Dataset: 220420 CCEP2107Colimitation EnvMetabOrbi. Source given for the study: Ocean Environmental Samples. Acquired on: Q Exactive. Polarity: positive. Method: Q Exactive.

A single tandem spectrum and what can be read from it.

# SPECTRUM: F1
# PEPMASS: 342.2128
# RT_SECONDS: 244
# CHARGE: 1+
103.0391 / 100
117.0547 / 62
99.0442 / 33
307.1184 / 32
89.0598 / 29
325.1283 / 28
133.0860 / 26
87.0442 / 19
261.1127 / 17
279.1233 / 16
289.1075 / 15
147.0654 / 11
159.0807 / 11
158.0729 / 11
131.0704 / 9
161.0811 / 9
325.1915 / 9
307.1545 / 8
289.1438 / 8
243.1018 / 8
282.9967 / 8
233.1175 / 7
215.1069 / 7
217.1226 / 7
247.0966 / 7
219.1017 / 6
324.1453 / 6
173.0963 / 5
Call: Ion C14H32NO8+, likely [M+NH4]+ of C14H28O8; structure open.
Annotated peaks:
  87.0442 C4H7O2+
  89.0598 C4H9O2+
  99.0442 C5H7O2+
  103.0391 C4H7O3+
  117.0547 C5H9O3+
  131.0704 C6H11O3+
  133.0860 C6H13O3+
  147.0654 C6H11O4+
  158.0729 C11H10O+•
  159.0807 C11H11O+
  161.0811 C7H13O4+
  173.0963 C12H13O+
